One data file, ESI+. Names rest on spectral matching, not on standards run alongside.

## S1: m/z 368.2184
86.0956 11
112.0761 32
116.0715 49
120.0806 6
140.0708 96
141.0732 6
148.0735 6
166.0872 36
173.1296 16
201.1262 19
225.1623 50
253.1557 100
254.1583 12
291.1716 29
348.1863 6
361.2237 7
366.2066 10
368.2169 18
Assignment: C18H30N3O5+; most likely C18H29N3O5 as [M+H]+. No structure assigned. Likely class: Polypeptides. Retention 3.1 min.
Structure candidates for C18H29N3O5 [M+H]+, most likely first: 0.09 CCC(C)C(NC(=O)C1CCCN1C(C)=O)C(=O)N1CCCC1C(=O)O (in silico); 0.08 CC(=O)N1CCCC1C(=O)NC(CC(C)C)C(=O)N1CCCC1C(=O)O (in silico); 0.83 none of these
Peak assignments: 86.0956 = C5H12N+; 112.0761 = C6H10NO+; 116.0715 = C5H10NO2+; 120.0806 = C8H10N+; 140.0708 = C7H10NO2+; 148.0735 = C4H10N3O3+; 166.0872 = C9H12NO2+; 173.1296 = C8H17N2O2+ loss of C10H13NO3; 253.1557 = C13H21N2O3+ loss of C5H9NO2; 291.1716 = C16H23N2O3+ loss of C2H7NO2; 368.2169 = precursor

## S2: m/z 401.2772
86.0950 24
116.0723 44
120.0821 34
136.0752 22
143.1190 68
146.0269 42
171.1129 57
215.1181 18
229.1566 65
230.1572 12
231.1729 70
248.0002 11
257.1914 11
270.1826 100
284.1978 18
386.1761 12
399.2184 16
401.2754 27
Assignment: C19H37N4O5+; most likely C19H36N4O5 as [M+H]+. No structure assigned. Retention 3.1 min.
Peak assignments: 86.0950 = C5H12N+; 116.0723 = C5H10NO2+; 120.0821 = C8H10N+; 143.1190 = C7H15N2O+; 171.1129 = C8H15N2O2+; 215.1181 = C13H15N2O+ loss of C6H22N2O4; 229.1566 = C11H21N2O3+ loss of C8H16N2O2; 270.1826 = C13H24N3O3+ loss of C6H13NO2; 284.1978 = C14H26N3O3+ loss of C5H11NO2; 401.2754 = precursor

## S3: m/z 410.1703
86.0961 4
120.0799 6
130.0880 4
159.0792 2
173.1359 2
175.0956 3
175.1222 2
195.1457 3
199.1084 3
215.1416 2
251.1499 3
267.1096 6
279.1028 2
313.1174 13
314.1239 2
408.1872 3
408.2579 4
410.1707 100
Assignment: C20H25N3NaO5+; most likely C20H25N3O5 as [M+Na]+. No structure assigned. Likely class: Carboxylic acids and derivatives. This ion alone may not settle the call. Retention 3.3 min.
Peak assignments: 86.0961 = C5H12N+; 130.0880 = C6H12NO2+; 159.0792 = C9H12NaO+; 267.1096 = C14H16N2NaO2+ loss of C6H9NO3; 410.1707 = precursor

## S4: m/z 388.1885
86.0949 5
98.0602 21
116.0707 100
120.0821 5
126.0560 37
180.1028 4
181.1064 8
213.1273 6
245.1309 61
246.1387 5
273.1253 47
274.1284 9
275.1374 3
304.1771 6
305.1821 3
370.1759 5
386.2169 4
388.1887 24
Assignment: C20H26N3O5+; most likely C20H25N3O5 as [M+H]+. No structure assigned. Likely class: Carboxylic acids and derivatives. Retention 3.3 min.
Structure candidates for C20H25N3O5 [M+H]+, most likely first: 0.20 O=CN1CCCC1C(=O)NC(Cc1ccccc1)C(=O)N1CCCC1C(=O)O (in silico); 0.80 none of these
Peak assignments: 98.0602 = C5H8NO+; 116.0707 = C5H10NO2+; 120.0821 = C8H10N+; 126.0560 = C6H8NO2+; 180.1028 = C10H14NO2+; 213.1273 = C15H17O+ loss of C5H9N3O4; 273.1253 = C15H17N2O3+ loss of C5H9NO2; 370.1759 = C20H24N3O4+ loss of H2O; 388.1887 = precursor

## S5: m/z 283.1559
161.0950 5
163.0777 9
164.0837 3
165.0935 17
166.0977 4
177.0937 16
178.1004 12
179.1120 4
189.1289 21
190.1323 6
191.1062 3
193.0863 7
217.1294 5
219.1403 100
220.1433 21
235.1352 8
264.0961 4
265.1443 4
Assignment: C15H23O5+; most likely C15H22O5 as [M+H]+. No structure assigned. Retention 3.4 min.
Peak assignments: 161.0950 = C11H13O+ loss of C4H10O4; 163.0777 = C10H11O2+ loss of C5H12O3; 165.0935 = C10H13O2+ loss of C5H10O3; 177.0937 = C11H13O2+ loss of C4H10O3; 189.1289 = C13H17O+ loss of C2H6O4; 193.0863 = C11H13O3+ loss of C4H10O2; 219.1403 = C14H19O2+ loss of CH2O2 + H2O; 235.1352 = C14H19O3+ loss of CH4O2; 265.1443 = C15H21O4+ loss of H2O

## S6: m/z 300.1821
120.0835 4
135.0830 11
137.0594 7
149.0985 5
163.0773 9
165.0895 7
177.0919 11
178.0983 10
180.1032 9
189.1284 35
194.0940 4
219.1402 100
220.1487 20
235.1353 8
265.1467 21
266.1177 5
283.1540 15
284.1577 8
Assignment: C15H26NO5+; most likely C15H22O5 as [M+NH4]+. No structure assigned. Retention 3.4 min.
Peak assignments: 135.0830 = C9H11O+ loss of C6H15NO4; 137.0594 = C8H9O2+ loss of C7H17NO3; 149.0985 = C10H13O+ loss of C5H13NO4; 163.0773 = C10H11O2+ loss of C5H15NO3; 180.1032 = C10H14NO2+ loss of C5H12O3; 189.1284 = C13H17O+ loss of C2H9NO4; 219.1402 = C14H19O2+ loss of CH7NO3; 235.1353 = C14H19O3+ loss of CH7NO2; 265.1467 = C15H21O4+ loss of H2O + NH3; 283.1540 = C15H23O5+ loss of NH3

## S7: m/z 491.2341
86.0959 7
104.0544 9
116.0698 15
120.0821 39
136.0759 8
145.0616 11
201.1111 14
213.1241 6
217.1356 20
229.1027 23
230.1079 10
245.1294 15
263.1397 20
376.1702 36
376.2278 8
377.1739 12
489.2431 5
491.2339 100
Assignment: C24H35N4O5S+; most likely C24H34N4O5S as [M+H]+. No structure assigned. Likely class: Polypeptides. Retention 3.5 min.
Structure candidates for C24H34N4O5S [M+H]+, most likely first: 0.22 CSCCC(N)C(=O)N1CCCC1C(=O)NC(Cc1ccccc1)C(=O)N1CCCC1C(=O)O (in silico); 0.78 none of these
Peak assignments: 86.0959 = C5H12N+; 104.0544 = C4H10NS+; 120.0821 = C8H10N+; 136.0759 = C8H10NO+; 145.0616 = C5H9N2O3+; 213.1241 = C10H17N2O3+; 245.1294 = C14H17N2O2+; 263.1397 = C14H19N2O3+; 491.2339 = precursor

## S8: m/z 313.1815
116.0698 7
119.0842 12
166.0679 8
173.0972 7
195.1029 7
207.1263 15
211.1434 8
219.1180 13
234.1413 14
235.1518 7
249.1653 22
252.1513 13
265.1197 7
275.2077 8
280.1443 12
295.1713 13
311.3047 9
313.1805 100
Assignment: Ion formula C20H25O3+; adduct and structure open. Retention 3.5 min.
Peak assignments: 173.0972 = C12H13O+ loss of C8H12O2; 195.1029 = C11H15O3+ loss of C9H10; 219.1180 = C17H15+ loss of C3H10O3; 235.1518 = C18H19+ loss of C2H6O3; 249.1653 = C19H21+ loss of CH2O2 + H2O; 295.1713 = C20H23O2+ loss of H2O; 313.1805 = precursor

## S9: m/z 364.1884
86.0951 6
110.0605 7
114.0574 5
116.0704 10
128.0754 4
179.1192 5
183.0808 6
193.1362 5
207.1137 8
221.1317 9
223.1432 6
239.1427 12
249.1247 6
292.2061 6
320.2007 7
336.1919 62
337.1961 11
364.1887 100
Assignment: Ion formula C18H26N3O5+; adduct and structure open. Retention 3.6 min.
Peak assignments: 86.0951 = C5H12N+; 110.0605 = C6H8NO+; 114.0574 = C5H8NO2+; 116.0704 = C5H10NO2+; 179.1192 = C10H15N2O+ loss of C8H11NO4; 183.0808 = C13H11O+ loss of C5H15N3O4; 193.1362 = C11H17N2O+ loss of C7H9NO4; 207.1137 = C11H15N2O2+ loss of C7H11NO3; 223.1432 = C12H19N2O2+ loss of C6H7NO3; 249.1247 = C13H17N2O3+ loss of C5H9NO2; 292.2061 = C16H26N3O2+ loss of C2O3; 320.2007 = C17H26N3O3+ loss of CO2; 336.1919 = C17H26N3O4+ loss of CO; 364.1887 = precursor

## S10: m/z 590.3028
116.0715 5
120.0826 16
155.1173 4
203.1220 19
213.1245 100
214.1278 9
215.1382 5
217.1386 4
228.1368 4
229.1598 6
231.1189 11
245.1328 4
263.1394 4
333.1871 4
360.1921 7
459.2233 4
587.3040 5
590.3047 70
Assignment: C29H44N5O6S+; most likely C29H43N5O6S as [M+H]+. No structure assigned. Likely class: Polypeptides. Retention 3.7 min.
Structure candidates for C29H43N5O6S [M+H]+, most likely first: 0.20 CSCCC(NC(=O)C(N)C(C)C)C(=O)NC(Cc1ccccc1)C(=O)N1CCCC1C(=O)N1CCCC1C(=O)O (in silico); 0.80 none of these
Peak assignments: 116.0715 = C5H10NO2+; 120.0826 = C8H10N+; 203.1220 = C9H19N2OS+; 213.1245 = C10H17N2O3+; 229.1598 = C16H21O+; 590.3047 = precursor

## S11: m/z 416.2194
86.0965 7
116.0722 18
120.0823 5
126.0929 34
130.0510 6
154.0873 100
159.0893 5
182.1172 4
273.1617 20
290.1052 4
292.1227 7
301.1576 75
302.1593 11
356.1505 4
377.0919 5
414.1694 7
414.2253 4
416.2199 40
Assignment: C22H30N3O5+; most likely C22H29N3O5 as [M+H]+. No structure assigned. Retention 3.8 min.
Structure candidates for C22H29N3O5 [M+H]+, most likely first: 0.12 CCC(=O)N1CCCC1C(=O)NC(Cc1ccccc1)C(=O)N1CCCC1C(=O)O (in silico); 0.88 none of these
Peak assignments: 86.0965 = C5H12N+; 116.0722 = C5H10NO2+; 120.0823 = C8H10N+; 126.0929 = C7H12NO+; 130.0510 = C5H8NO3+; 154.0873 = C8H12NO2+; 182.1172 = C10H16NO2+; 273.1617 = C16H21N2O2+ loss of C6H9NO3; 290.1052 = C15H16NO5+ loss of C7H14N2; 292.1227 = C15H18NO5+ loss of C7H12N2; 301.1576 = C17H21N2O3+ loss of C5H9NO2; 356.1505 = C20H22NO5+ loss of C2H8N2; 416.2199 = precursor

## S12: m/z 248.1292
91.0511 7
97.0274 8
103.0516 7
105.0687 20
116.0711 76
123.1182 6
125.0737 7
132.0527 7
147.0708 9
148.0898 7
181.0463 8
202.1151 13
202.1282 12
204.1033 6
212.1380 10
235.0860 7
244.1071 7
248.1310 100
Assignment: C14H18NO3+; most likely C14H17NO3 as [M+H]+. No structure assigned. Likely class: Carboxylic acids and derivatives. Retention 4.0 min.
Structure candidates for C14H17NO3 [M+H]+, most likely first: 0.14 1-(3-phenylpropanoyl)pyrrolidine-2-carboxylic acid, O=C(O)C1CCCN1C(=O)CCc1ccccc1; 0.86 none of these
Peak assignments: 97.0274 = C5H5O2+ loss of C9H13NO; 105.0687 = C8H9+ loss of C6H9NO3; 116.0711 = C5H10NO2+ loss of C9H8O; 123.1182 = C9H15+ loss of C5H3NO3; 204.1033 = C12H14NO2+ loss of C2H4O; 248.1310 = precursor

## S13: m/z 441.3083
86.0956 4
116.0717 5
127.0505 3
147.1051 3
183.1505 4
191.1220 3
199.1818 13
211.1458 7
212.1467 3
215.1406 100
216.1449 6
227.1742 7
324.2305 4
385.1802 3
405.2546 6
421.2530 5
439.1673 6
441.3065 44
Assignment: C22H41N4O5+; most likely C22H40N4O5 as [M+H]+. No structure assigned. Likely class: Polypeptides. Retention 4.0 min.
Structure candidates for C22H40N4O5 [M+H]+, most likely first: 0.05 CC(C)CC(N)C(=O)NC(CC(C)C)C(=O)N1CCCC1C(=O)NC(C(=O)O)C(C)C (in silico); 0.03 CCC(C)C(NC(=O)C(N)CC(C)C)C(=O)N1CCCC1C(=O)NC(C(=O)O)C(C)C (in silico); 0.03 CCC(C)C(N)C(=O)NC(CC(C)C)C(=O)N1CCCC1C(=O)NC(C(=O)O)C(C)C (in silico); 0.89 none of these
Peak assignments: 86.0956 = C5H12N+; 116.0717 = C5H10NO2+; 199.1818 = C11H23N2O+; 211.1458 = C11H19N2O2+; 215.1406 = C10H19N2O3+; 227.1742 = C12H23N2O2+; 441.3065 = precursor

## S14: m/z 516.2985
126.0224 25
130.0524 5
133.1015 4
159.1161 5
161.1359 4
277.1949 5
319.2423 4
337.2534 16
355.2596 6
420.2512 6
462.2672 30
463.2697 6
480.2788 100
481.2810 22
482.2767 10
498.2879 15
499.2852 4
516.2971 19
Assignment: [M+H]+ of C26H45NO7S. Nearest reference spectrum taurohyocholic acid, CC(CCC(=O)NCCS(=O)(=O)O)C1CCC2C3C(O)C(O)C4CC(O)CCC4(C)C3CCC12C; the fit is partial, so an isomer is as likely. Belongs to Steroids and steroid derivatives. Retention 4.1 min.
Peak assignments: 126.0224 = C2H8NO3S+; 319.2423 = C24H31+ loss of C2H15NO7S; 337.2534 = C24H33O+ loss of C2H13NO6S; 462.2672 = C26H40NO4S+ loss of 3 H2O; 480.2788 = C26H42NO5S+ loss of 2 H2O; 498.2879 = C26H44NO6S+ loss of H2O

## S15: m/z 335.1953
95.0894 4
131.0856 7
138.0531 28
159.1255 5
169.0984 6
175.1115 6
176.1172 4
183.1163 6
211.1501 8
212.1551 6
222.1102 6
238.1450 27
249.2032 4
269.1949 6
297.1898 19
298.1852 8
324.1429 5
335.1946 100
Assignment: C16H28N2NaO4+; most likely C16H28N2O4 as [M+Na]+. No structure assigned. Likely class: Carboxylic acids and derivatives. This ion alone may not settle the call. Retention 4.2 min.
Peak assignments: 138.0531 = C5H9NNaO2+ loss of C11H19NO2; 222.1102 = C10H17NNaO3+ loss of C6H11NO; 335.1946 = precursor

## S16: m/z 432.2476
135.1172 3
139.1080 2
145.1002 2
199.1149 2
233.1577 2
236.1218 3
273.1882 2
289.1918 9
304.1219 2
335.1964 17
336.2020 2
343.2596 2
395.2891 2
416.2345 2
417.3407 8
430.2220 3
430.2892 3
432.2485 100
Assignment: C21H35N3NaO5+; most likely C21H35N3O5 as [M+Na]+. No structure assigned. Likely class: Carboxylic acids and derivatives. This ion alone may not settle the call. Retention 4.4 min.
Peak assignments: 135.1172 = C10H15+; 199.1149 = C14H15O+; 236.1218 = C15H14N3+ loss of C6H21NaO5; 273.1882 = C18H25O2+ loss of C3H10N3NaO3; 432.2485 = precursor

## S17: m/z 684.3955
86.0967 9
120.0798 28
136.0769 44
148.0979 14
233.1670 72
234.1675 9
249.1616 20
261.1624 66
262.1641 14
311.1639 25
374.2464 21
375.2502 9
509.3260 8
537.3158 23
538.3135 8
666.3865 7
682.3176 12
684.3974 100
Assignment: C36H54N5O8+; most likely C36H53N5O8 as [M+H]+. No structure assigned. Likely class: Carboxylic acids and derivatives. Retention 4.4 min.
Peak assignments: 86.0967 = C5H12N+; 120.0798 = C8H10N+; 136.0769 = C8H10NO+; 148.0979 = C6H14NO3+; 233.1670 = C14H21N2O+; 249.1616 = C14H21N2O2+; 666.3865 = C36H52N5O7+ loss of H2O

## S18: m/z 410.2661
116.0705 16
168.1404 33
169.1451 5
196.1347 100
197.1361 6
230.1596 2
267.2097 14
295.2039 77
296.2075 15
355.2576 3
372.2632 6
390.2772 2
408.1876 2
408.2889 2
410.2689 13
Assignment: C21H36N3O5+; most likely C21H35N3O5 as [M+H]+. No structure assigned. Likely class: Carboxylic acids and derivatives. Retention 4.4 min.
Peak assignments: 116.0705 = C5H10NO2+; 168.1404 = C10H18NO+; 196.1347 = C11H18NO2+; 295.2039 = C16H27N2O3+ loss of C5H9NO2; 410.2689 = precursor

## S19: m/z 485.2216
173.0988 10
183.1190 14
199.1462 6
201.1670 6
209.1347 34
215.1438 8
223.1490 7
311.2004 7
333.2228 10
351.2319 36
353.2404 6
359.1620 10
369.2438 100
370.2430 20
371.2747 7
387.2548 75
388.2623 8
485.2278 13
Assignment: Ion formula C24H37O8S+; adduct and structure open. Likely class: Steroids and steroid derivatives. Retention 4.4 min.
Peak assignments: 215.1438 = C15H19O+; 223.1490 = C17H19+; 311.2004 = C21H27O2+ loss of C3H10O6S; 333.2228 = C21H33OS+ loss of C3H4O7; 369.2438 = C21H37O3S+ loss of C3O5; 387.2548 = C24H35O4+ loss of H2O4S; 485.2278 = precursor

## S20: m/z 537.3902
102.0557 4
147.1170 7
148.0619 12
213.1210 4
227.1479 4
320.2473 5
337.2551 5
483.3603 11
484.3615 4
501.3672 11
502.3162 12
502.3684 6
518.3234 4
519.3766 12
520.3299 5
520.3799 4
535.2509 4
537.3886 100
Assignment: Ion formula C30H53N2O6+; adduct and structure open. Likely class: Steroids and steroid derivatives. Retention 4.6 min.
Structure candidates for C30H52N2O6 [M+H]+, most likely first: 0.10 Lys-CA, CC(CCC(=O)NC(CCCCN)C(=O)O)C1CCC2C3C(O)CC4CC(O)CCC4(C)C3CC(O)C12C; 0.90 none of these
Peak assignments: 102.0557 = C4H8NO2+; 147.1170 = C11H15+; 148.0619 = C5H10NO4+; 483.3603 = C30H47N2O3+ loss of 3 H2O; 501.3672 = C30H49N2O4+ loss of 2 H2O; 519.3766 = C30H51N2O5+ loss of H2O; 537.3886 = precursor

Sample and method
Sample origin: Mus musculus
MS platform: maXis
Preparation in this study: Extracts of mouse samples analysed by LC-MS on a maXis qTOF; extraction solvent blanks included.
Run details: model: MUP-uPA; genotype: Rag1 knockout
Dataset: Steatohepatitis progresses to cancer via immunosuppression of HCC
